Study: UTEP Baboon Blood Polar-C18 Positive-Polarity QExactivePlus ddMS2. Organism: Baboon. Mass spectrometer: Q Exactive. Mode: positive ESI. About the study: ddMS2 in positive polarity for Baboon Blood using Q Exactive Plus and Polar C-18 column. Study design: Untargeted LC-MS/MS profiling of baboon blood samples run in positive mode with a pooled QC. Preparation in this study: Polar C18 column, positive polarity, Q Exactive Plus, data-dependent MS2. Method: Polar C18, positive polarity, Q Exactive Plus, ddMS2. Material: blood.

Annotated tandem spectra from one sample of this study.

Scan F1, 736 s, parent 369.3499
57.070,9 (C4H9+)
69.070,11 (C5H9+)
71.086,12 (C5H11+)
81.070,25 (C6H9+)
83.086,16 (C6H11+)
95.086,29 (C7H11+)
97.101,11 (C7H13+)
107.085,10 (C8H11+)
109.101,28 (C8H13+)
121.101,11 (C9H13+)
123.117,14 (C9H15+)
124.087,38
133.101,11 (C10H13+)
135.117,30 (C10H15+)
147.117,49 (C11H15+)
149.133,17 (C11H17+)
161.132,42 (C12H17+)
175.148,17 (C13H19+)
189.164,10 (C14H21+)
215.179,10 (C16H23+)
243.211,10 (C18H27+)
369.351,100 (precursor)
Composition C27H45+; not identified further. Class: Steroids and steroid derivatives. (p = 0.99)

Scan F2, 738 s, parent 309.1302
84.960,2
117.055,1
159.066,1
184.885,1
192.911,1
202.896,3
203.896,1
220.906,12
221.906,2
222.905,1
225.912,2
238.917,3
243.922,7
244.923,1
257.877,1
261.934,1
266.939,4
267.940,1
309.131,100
Unknown.

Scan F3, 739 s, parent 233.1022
57.034,31 (C3H5O+)
61.029,5 (C2H5O2+)
75.044,5 (C3H7O2+)
84.960,13
113.060,9 (C6H9O2+)
117.055,100 (C5H9O3+)
118.058,5
173.081,9 (C8H13O4+)
190.989,4
191.092,7 (C8H15O5+)
192.922,5
201.927,6
208.954,3
210.951,15
228.961,7
233.100,5 (precursor)
Composition C10H17O6+; not identified further. (p = 1.00)

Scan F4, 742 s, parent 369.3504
69.070,12 (C5H9+)
71.086,9 (C5H11+)
81.070,24 (C6H9+)
83.085,14 (C6H11+)
84.960,12
95.085,29 (C7H11+)
97.101,10 (C7H13+)
109.101,33 (C8H13+)
111.117,9 (C8H15+)
121.101,11 (C9H13+)
123.117,12 (C9H15+)
124.087,24
135.117,30 (C10H15+)
147.117,46 (C11H15+)
149.133,15 (C11H17+)
161.132,40 (C12H17+)
175.148,16 (C13H19+)
189.164,9 (C14H21+)
203.179,9 (C15H23+)
215.180,9 (C16H23+)
280.813,16
369.351,100 (precursor)
Composition C27H45+; not identified further. Class: Steroids and steroid derivatives. (p = 1.00)

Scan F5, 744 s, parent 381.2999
55.055,16 (C4H7+)
57.070,12 (C4H9+)
67.054,19 (C5H7+)
69.070,37 (C5H9+)
71.086,8 (C5H11+)
81.070,34 (C6H9+)
83.086,37 (C6H11+)
84.960,26
95.086,44 (C7H11+)
97.101,28 (C7H13+)
107.086,7 (C8H11+)
109.101,22 (C8H13+)
111.117,9 (C8H15+)
121.101,15 (C9H13+)
123.117,7 (C9H15+)
135.117,18 (C10H15+)
149.133,7 (C11H17+)
265.252,19 (C18H33O+)
297.876,10
315.886,22
338.904,11
381.300,100 (precursor)
Composition C23H41O4+; not identified further. Class: Glycerolipids. (p = 1.00)
